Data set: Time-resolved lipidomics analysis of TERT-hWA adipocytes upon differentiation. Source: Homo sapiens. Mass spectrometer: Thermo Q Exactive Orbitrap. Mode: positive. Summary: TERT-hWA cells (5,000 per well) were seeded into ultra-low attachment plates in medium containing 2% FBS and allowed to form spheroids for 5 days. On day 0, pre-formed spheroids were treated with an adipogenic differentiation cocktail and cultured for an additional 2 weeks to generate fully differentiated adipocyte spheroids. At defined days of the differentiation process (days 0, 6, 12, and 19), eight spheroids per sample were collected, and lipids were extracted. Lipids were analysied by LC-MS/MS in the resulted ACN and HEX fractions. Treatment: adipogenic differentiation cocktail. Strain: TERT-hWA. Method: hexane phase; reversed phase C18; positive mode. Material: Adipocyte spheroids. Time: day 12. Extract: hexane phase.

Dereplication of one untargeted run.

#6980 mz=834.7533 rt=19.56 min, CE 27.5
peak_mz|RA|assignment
67.0550|12|C5H7+
69.0707|16|C5H9+
71.0863|9|C5H11+
81.0706|29|C6H9+
83.0862|23|C6H11+
85.1019|6|C6H13+
93.0705|3|
95.0861|32|C7H11+
97.1017|21|C7H13+
107.0861|4|C8H11+
109.1016|20|C8H13+
111.1173|11|C8H15+
121.1016|16|C9H13+
123.1172|14|C9H15+
125.1329|2|
135.1171|16|C10H15+
137.1327|10|C10H17+
149.1328|7|C11H17+
151.1484|3|
163.1484|3|
219.2111|6|C16H27+
237.2216|19|C16H29O+
265.2530|4|
311.2587|3|
327.2899|2|
535.4731|22|C34H63O4+
547.4732|49|C35H63O4+
549.4882|2|
563.5045|100|C36H67O4+
575.5044|12|C37H67O4+
591.5363|4|C38H71O4+
Annotation: triacylglycerol; TG 49:2; C52H96O6; [M+NH4]+.

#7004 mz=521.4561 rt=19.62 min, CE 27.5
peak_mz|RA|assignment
55.0551|13|C4H7+
57.0708|87|C4H9+
67.0550|45|C5H7+
69.0707|56|C5H9+
71.0863|74|C5H11+
79.0550|8|C6H7+
81.0706|76|C6H9+
83.0862|70|C6H11+
85.0655|5|C5H9O+
85.1019|46|C6H13+
93.0705|13|C7H9+
95.0861|100|C7H11+
97.0087|6|
97.0655|5|C6H9O+
97.1018|51|C7H13+
99.0810|4|C6H11O+
105.0703|4|C8H9+
107.0861|14|C8H11+
109.1017|80|C8H13+
111.0809|5|C7H11O+
111.1173|22|C8H15+
121.1016|47|C9H13+
123.1172|35|C9H15+
125.0965|4|C8H13O+
125.1330|4|C9H17+
135.1171|38|C10H15+
137.1328|16|C10H17+
139.1122|4|C9H15O+
149.1328|13|C11H17+
191.1795|10|C14H23+
209.1903|19|C14H25O+
211.2058|5|C14H27O+
219.2110|5|C16H27+
237.2216|9|C16H29O+
239.2375|7|C16H31O+
521.4576|91|C33H61O4+ precursor
Annotation: Ion formula C33H61O4+; adduct and structure open.

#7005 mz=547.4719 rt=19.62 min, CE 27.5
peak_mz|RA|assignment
55.0551|20|C4H7+
57.0707|17|C4H9+
67.0550|53|C5H7+
69.0707|72|C5H9+
71.0863|13|C5H11+
79.0550|12|C6H7+
81.0706|100|C6H9+
83.0862|71|C6H11+
85.0654|8|C5H9O+
85.1018|10|C6H13+
88.1126|4|
93.0705|19|C7H9+
95.0861|86|C7H11+
97.0087|4|
97.0654|6|C6H9O+
97.1018|63|C7H13+
99.0811|5|C6H11O+
107.0860|19|C8H11+
109.1017|42|C8H13+
111.0810|9|C7H11O+
111.1174|23|C8H15+
121.1016|71|C9H13+
123.1173|34|C9H15+
125.0964|4|C8H13O+
135.1172|58|C10H15+
137.1327|22|C10H17+
139.1122|5|C9H15O+
149.1328|26|C11H17+
151.1484|4|
153.1277|6|C10H17O+
163.1485|7|C12H19+
177.1641|4|C13H21+
219.2112|17|C16H27+
237.2216|29|C16H29O+
311.2589|4|C19H35O3+
547.4733|70|C35H63O4+ precursor
Annotation: Ion formula C35H63O4+; adduct and structure open.

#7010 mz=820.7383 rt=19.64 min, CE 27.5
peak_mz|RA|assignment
57.0708|17|C4H9+
61.0544|4|
67.0551|14|C5H7+
69.0707|16|C5H9+
71.0863|16|C5H11+
79.0549|2|
81.0706|30|C6H9+
83.0862|24|C6H11+
85.1019|10|C6H13+
93.0705|4|
95.0862|32|C7H11+
97.1018|18|C7H13+
107.0861|4|C8H11+
109.1017|17|C8H13+
111.1173|9|C8H15+
121.1016|18|C9H13+
123.1172|15|C9H15+
125.1329|3|
135.1171|16|C10H15+
137.1328|10|C10H17+
149.1327|6|C11H17+
151.1484|2|
153.1278|2|
163.1484|3|
219.2111|8|C16H27+
237.2217|21|C16H29O+
239.2373|8|C16H31O+
265.2530|2|
311.2583|5|C19H35O3+
313.2741|4|
521.4576|11|C33H61O4+
523.4734|4|C33H63O4+
547.4733|62|C35H63O4+
549.4890|100|C35H65O4+
575.5045|4|C37H67O4+
577.5204|6|C37H69O4+
Annotation: triacylglycerol; TG 48:2; C51H94O6; [M+NH4]+.

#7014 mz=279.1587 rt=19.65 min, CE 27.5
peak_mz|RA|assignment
57.0708|20|C4H9+
101.0602|2|
149.0236|100|C8H5O3+
167.0342|6|C8H7O4+
191.0706|16|C11H11O3+ loss of C5H12O
209.0812|20|C11H13O4+ loss of C5H10
Annotation: Ion C16H23O4+, likely [M+H]+ of C16H22O4; structure open.
Ranked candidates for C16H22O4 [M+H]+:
  2-O-pentan-2-yl 1-O-propyl benzene-1,2-dicarboxylate, CCCOC(=O)c1ccccc1C(=O)OC(C)CCC (0.06)
  Dibutyl phthalate, CCCCOC(=O)c1ccccc1C(=O)OCCCC (0.04)
  Diisobutyl phthalate, CC(C)COC(=O)c1ccccc1C(=O)OCC(C)C (0.03)
  not listed (0.87)

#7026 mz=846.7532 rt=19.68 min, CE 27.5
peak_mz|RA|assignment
67.0551|34|C5H7+
69.0707|28|C5H9+
71.0863|22|C5H11+
79.0550|7|C6H7+
81.0706|60|C6H9+
83.0863|38|C6H11+
85.1019|16|C6H13+
93.0705|12|C7H9+
95.0861|68|C7H11+
97.1018|32|C7H13+
99.0811|5|C6H11O+
107.0861|12|C8H11+
109.1017|42|C8H13+
111.1173|14|C8H15+
121.1016|30|C9H13+
123.1172|30|C9H15+
133.1015|6|C10H13+
135.1171|28|C10H15+
137.1327|17|C10H17+
147.1170|5|C11H15+
149.1328|15|C11H17+
151.1485|6|C11H19+
161.1328|7|C12H17+
163.1484|10|C12H19+
219.2111|10|C16H27+
237.2216|25|C16H29O+
239.2372|11|C16H31O+
245.2268|9|C18H29+
263.2375|14|C18H31O+
265.2531|5|C18H33O+
311.2585|12|C19H35O3+
313.2742|14|C19H37O3+
547.4733|26|C35H63O4+
549.4890|100|C35H65O4+
573.4889|75|C37H65O4+
575.5046|87|C37H67O4+
Annotation: [M+NH4]+ of TG 50:3, C53H96O6 (rule-based lipid annotation).

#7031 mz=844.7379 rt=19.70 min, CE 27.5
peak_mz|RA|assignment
67.0551|38|C5H7+
69.0707|32|C5H9+
71.0863|27|C5H11+
79.0549|10|C6H7+
81.0706|67|C6H9+
83.0863|44|C6H11+
85.1019|25|C6H13+
93.0704|19|C7H9+
95.0862|72|C7H11+
97.0055|12|
97.0090|17|
97.1018|32|C7H13+
107.0862|21|C8H11+
109.1017|43|C8H13+
111.1173|12|C8H15+
121.1016|47|C9H13+
123.1173|28|C9H15+
133.1015|14|C10H13+
135.1172|41|C10H15+
137.1329|16|C10H17+
147.1171|13|C11H15+
149.1328|18|C11H17+
163.1483|13|C12H19+
219.2111|13|C16H27+
237.2214|19|C16H29O+
239.2374|10|C16H31O+
261.2222|14|C18H29O+
285.2428|10|C17H33O3+
311.2586|26|C19H35O3+
313.2744|15|C19H37O3+
523.4726|23|C33H63O4+
545.4563|14|C35H61O4+
547.4738|78|C35H63O4+
549.4890|48|C35H65O4+
571.4733|22|C37H63O4+
573.4886|100|C37H65O4+
Annotation: Level 3: TG 50:4 | C53H94O6 | [M+NH4]+.

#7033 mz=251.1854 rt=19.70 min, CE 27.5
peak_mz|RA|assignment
57.0344|7|C3H5O+
57.0708|4|C4H9+
59.0500|100|C3H7O+
61.0656|2|
75.0448|3|
77.0604|2|
83.0862|6|C6H11+
89.0604|16|C4H9O2+
95.0498|3|
95.0861|3|
97.0074|8|
98.9848|62|
99.0810|3|
101.0967|32|C6H13O+
116.9951|2|
117.0915|20|C6H13O2+
119.1070|3|
121.1227|2|
133.0862|3|
137.0965|3|
145.1226|3|
149.0238|5|
149.1174|3|
153.0701|7|
159.0421|16|
174.9926|3|
177.1492|3|
191.1435|2|
195.1152|2|
209.0809|2|
233.0367|4|
233.1900|5|
Annotation: Ion C12H27O5+, likely [M+H]+ of C12H26O5; structure open. Likely class: Organooxygen compounds.
Ranked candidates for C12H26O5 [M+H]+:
  Tetrapropylene glycol, CC(O)COC(C)COC(C)COC(C)CO (0.31)
  1-[2-[2-(2-hydroxypropoxy)propoxy]propoxy]propan-2-ol, CC(O)COCC(C)OCC(C)OCC(C)O (0.06)
  3-[3-[3-(3-hydroxypropoxy)propoxy]propoxy]propan-1-ol, OCCCOCCCOCCCOCCCO (0.05)
  CC(O)COC(C)COCC(C)OCC(C)O (0.03)
  not listed (0.55)

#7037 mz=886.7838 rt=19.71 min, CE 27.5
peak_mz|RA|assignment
67.0551|55|C5H7+
69.0707|37|C5H9+
71.0864|18|C5H11+
79.0550|11|C6H7+
81.0706|95|C6H9+
82.9457|28|
83.0863|45|C6H11+
85.1019|15|C6H13+
93.0705|21|C7H9+
95.0862|100|C7H11+
97.1018|51|C7H13+
107.0859|18|C8H11+
109.1017|69|C8H13+
111.1175|22|C8H15+
121.1016|56|C9H13+
123.1173|37|C9H15+
135.1172|53|C10H15+
137.1327|19|C10H17+
149.1329|26|C11H17+
216.9231|23|
219.2114|11|C16H27+
226.9519|17|
237.2221|23|C16H29O+
251.2373|13|C17H31O+
263.2372|11|C18H31O+
265.2529|20|C18H33O+
311.2581|12|C19H35O3+
547.4753|24|C35H63O4+
561.4886|15|C36H65O4+
573.4907|21|C37H65O4+
575.5054|33|C37H67O4+
587.5047|87|C38H67O4+
589.5201|78|C38H69O4+
601.5203|63|C39H69O4+
615.5363|82|C40H71O4+
826.6938|16|
Annotation: Level 3: TG 53:4 | C56H100O6 | [M+NH4]+.

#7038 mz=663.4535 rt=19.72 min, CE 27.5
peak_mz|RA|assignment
55.0297|4|
57.0707|3|
383.1417|3|C22H24O4P+
439.2043|26|C26H32O4P+
495.2670|100|C30H40O4P+
499.2622|3|
551.3293|36|C34H48O4P+
555.3243|10|
607.3911|7|C38H56O4P+ loss of C4H8
611.3854|5|
Annotation: Putatively Tris(2,4-di-tert-butylphenyl)phosphate (C42H63O4P, [M+H]+): CC(C)(C)c1ccc(OP(=O)(Oc2ccc(C(C)(C)C)cc2C(C)(C)C)Oc2ccc(C(C)(C)C)cc2C(C)(C)C)c(C(C)(C)C)c1

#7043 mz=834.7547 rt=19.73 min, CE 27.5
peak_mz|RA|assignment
67.0550|24|C5H7+
69.0707|32|C5H9+
71.0863|25|C5H11+
81.0706|53|C6H9+
83.0862|42|C6H11+
85.1019|18|C6H13+
93.0705|7|C7H9+
95.0861|66|C7H11+
97.1018|38|C7H13+
107.0860|7|C8H11+
109.1017|39|C8H13+
111.1173|20|C8H15+
121.1016|33|C9H13+
123.1172|26|C9H15+
125.1328|5|C9H17+
135.1171|30|C10H15+
137.1327|17|C10H17+
149.1328|15|C11H17+
151.1484|8|C11H19+
163.1483|6|C12H19+
219.2110|9|C16H27+
225.2216|5|C15H29O+
233.2267|4|C17H29+
237.2216|24|C16H29O+
239.2373|7|C16H31O+
251.2373|11|C17H31O+
265.2530|11|C18H33O+
311.2585|5|C19H35O3+
535.4733|66|C34H63O4+
547.4730|10|C35H63O4+
549.4890|65|C35H65O4+
561.4888|62|C36H65O4+
563.5046|100|C36H67O4+
575.5045|44|C37H67O4+
577.5198|5|C37H69O4+
589.5201|9|C38H69O4+
Annotation: triacylglycerol; TG 49:2; C52H96O6; [M+NH4]+.

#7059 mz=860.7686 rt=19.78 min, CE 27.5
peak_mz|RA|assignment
67.0551|30|C5H7+
69.0707|36|C5H9+
71.0863|8|C5H11+
79.0550|5|C6H7+
81.0706|53|C6H9+
83.0862|42|C6H11+
85.1019|6|C6H13+
93.0705|10|C7H9+
95.0861|56|C7H11+
97.1018|38|C7H13+
107.0860|10|C8H11+
109.1017|31|C8H13+
111.0809|6|C7H11O+
111.1173|20|C8H15+
121.1016|40|C9H13+
123.1172|20|C9H15+
135.1171|43|C10H15+
137.1327|15|C10H17+
149.1328|21|C11H17+
151.1484|8|C11H19+
153.1276|5|C10H17O+
163.1484|8|C12H19+
219.2110|8|C16H27+
233.2267|8|C17H29+
237.2216|23|C16H29O+
247.2425|6|C18H31+
251.2373|17|C17H31O+
265.2530|17|C18H33O+
311.2584|8|C19H35O3+
339.2897|6|C21H39O3+
547.4731|14|C35H63O4+
561.4889|100|C36H65O4+
563.5049|8|C36H67O4+
573.4890|4|C37H65O4+
575.5045|88|C37H67O4+
589.5202|97|C38H69O4+
Annotation: [M+NH4]+ of TG 51:3, C54H98O6 (rule-based lipid annotation).

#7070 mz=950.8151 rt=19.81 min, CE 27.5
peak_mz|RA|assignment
67.0551|56|C5H7+
69.0707|44|C5H9+
71.0863|12|C5H11+
79.0550|19|C6H7+
81.0706|87|C6H9+
83.0862|55|C6H11+
91.0549|18|C7H7+
93.0705|34|C7H9+
95.0862|100|C7H11+
97.1018|37|C7H13+
105.0704|21|C8H9+
107.0860|24|C8H11+
109.1017|44|C8H13+
111.1173|22|C8H15+
117.0703|26|C9H9+
119.0861|27|C9H11+
121.1016|60|C9H13+
122.0816|13|C4H12NO3+
123.1173|22|C9H15+
131.0859|37|C10H11+
133.1015|25|C10H13+
135.1172|47|C10H15+
145.1015|23|C11H13+
147.1172|14|C11H15+
149.1329|29|C11H17+
159.1171|19|C12H15+
173.1328|23|C13H17+
201.1643|26|C15H21+
237.2219|13|C16H29O+
265.2535|29|C18H33O+
313.2533|15|C22H33O+
339.2903|26|C21H39O3+
575.5063|17|C37H67O4+
603.5364|80|C39H71O4+
651.5361|81|C43H71O4+
679.5654|16|
Annotation: Lipid: TG 58:7 (C61H104O6, [M+NH4]+).

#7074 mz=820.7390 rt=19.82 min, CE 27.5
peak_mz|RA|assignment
57.0708|16|C4H9+
61.0544|5|
67.0550|12|C5H7+
69.0707|16|C5H9+
71.0863|14|C5H11+
81.0706|26|C6H9+
83.0862|22|C6H11+
85.1019|10|C6H13+
93.0705|4|C7H9+
95.0861|30|C7H11+
97.1018|18|C7H13+
107.0861|4|C8H11+
109.1017|18|C8H13+
111.0809|2|
111.1173|9|C8H15+
121.1016|17|C9H13+
123.1172|13|C9H15+
125.1328|2|
135.1171|16|C10H15+
137.1327|9|C10H17+
149.1328|6|C11H17+
151.1484|3|
163.1485|3|
219.2112|7|C16H27+
237.2216|19|C16H29O+
239.2374|8|C16H31O+
311.2586|3|
313.2740|4|C19H37O3+
521.4577|11|C33H61O4+
523.4734|6|C33H63O4+
547.4733|64|C35H63O4+
549.4890|100|C35H65O4+
575.5042|6|C37H67O4+
577.5197|5|C37H69O4+
Annotation: [M+NH4]+ of TG 48:2, C51H94O6 (rule-based lipid annotation).

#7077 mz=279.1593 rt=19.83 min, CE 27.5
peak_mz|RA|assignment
57.0708|20|C4H9+
149.0236|100|C8H5O3+
167.0342|6|C8H7O4+
191.0706|15|C11H11O3+ loss of C5H12O
209.0812|20|C11H13O4+ loss of C5H10
Annotation: Ion C16H23O4+, likely [M+H]+ of C16H22O4; structure open. Likely class: Benzene and substituted derivatives.
Ranked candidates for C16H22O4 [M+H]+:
  2-O-pentan-2-yl 1-O-propyl benzene-1,2-dicarboxylate, CCCOC(=O)c1ccccc1C(=O)OC(C)CCC (0.06)
  Dibutyl phthalate, CCCCOC(=O)c1ccccc1C(=O)OCCCC (0.04)
  Diisobutyl phthalate, CC(C)COC(=O)c1ccccc1C(=O)OCC(C)C (0.03)
  not listed (0.87)

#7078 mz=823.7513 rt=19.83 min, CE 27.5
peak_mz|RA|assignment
67.0551|28|C5H7+
69.0707|31|C5H9+
70.0741|11|
71.0863|32|C5H11+
81.0706|56|C6H9+
82.0740|20|
83.0863|40|C6H11+
84.0896|14|
85.1019|19|C6H13+
95.0861|59|C7H11+
96.0895|18|
97.1018|33|C7H13+
98.1052|13|
109.1017|32|C8H13+
110.1050|13|
111.1174|12|C8H15+
121.1016|28|C9H13+
122.1049|14|
123.1172|22|C9H15+
124.1205|12|
135.1172|21|C10H15+
136.1204|11|
137.1327|20|C10H17+
149.1328|11|C11H17+
237.2216|19|C16H29O+
238.2253|20|
239.2283|9|
523.4646|12|
524.4701|10|C32H62NO4+
547.4736|22|
548.4771|34|
549.4813|64|
550.4888|93|
551.4956|100|
552.4990|81|C34H66NO4+
569.4556|20|C32H61N2O6+
Annotation: Ion formula C50H99N2O6+; adduct and structure open. This ion alone may not settle the call.

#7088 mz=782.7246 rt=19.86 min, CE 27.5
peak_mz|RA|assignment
55.0550|3|
57.0707|35|C4H9+
67.0550|13|C5H7+
69.0707|18|C5H9+
71.0863|31|C5H11+
81.0706|33|C6H9+
83.0862|24|C6H11+
85.1018|25|C6H13+
95.0861|50|C7H11+
97.0075|9|
97.1017|23|C7H13+
99.1172|5|C7H15+
109.1016|36|C8H13+
111.1173|16|C8H15+
123.1173|22|C9H15+
125.1327|6|C9H17+
137.1326|13|C10H17+
151.1483|6|C11H19+
165.1640|6|C12H21+
193.1954|3|
207.2114|5|C15H27+
211.2058|12|C14H27O+
229.2170|4|
239.2371|10|C16H31O+
357.0051|3|
429.7979|3|
452.4005|3|
495.4418|13|C31H59O4+
509.4575|100|C32H61O4+
523.4731|82|C33H63O4+
537.4500|5|
537.4888|82|C34H65O4+
551.5041|12|C35H67O4+
565.5168|6|
574.4693|3|
701.5005|3|
Annotation: Level 3: TG 45:0 | C48H92O6 | [M+NH4]+.

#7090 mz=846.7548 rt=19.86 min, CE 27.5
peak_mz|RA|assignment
67.0550|34|C5H7+
69.0707|29|C5H9+
71.0863|26|C5H11+
79.0549|8|C6H7+
81.0706|64|C6H9+
83.0862|43|C6H11+
85.1018|18|C6H13+
93.0705|13|C7H9+
95.0861|71|C7H11+
97.1017|34|C7H13+
107.0860|13|C8H11+
109.1017|44|C8H13+
111.1173|14|C8H15+
121.1016|34|C9H13+
123.1172|30|C9H15+
133.1015|8|C10H13+
135.1171|31|C10H15+
137.1327|17|C10H17+
149.1327|15|C11H17+
151.1484|8|C11H19+
161.1328|6|C12H17+
163.1484|9|C12H19+
175.1485|5|C13H19+
219.2110|10|C16H27+
237.2216|25|C16H29O+
239.2373|11|C16H31O+
245.2268|10|C18H29+
263.2373|11|C18H31O+
265.2532|8|C18H33O+
311.2584|17|C19H35O3+
313.2740|16|C19H37O3+
547.4731|42|C35H63O4+
549.4889|93|C35H65O4+
551.5043|8|C35H67O4+
573.4888|70|C37H65O4+
575.5045|100|C37H67O4+
Annotation: triacylglycerol; TG 50:3; C53H96O6; [M+NH4]+.
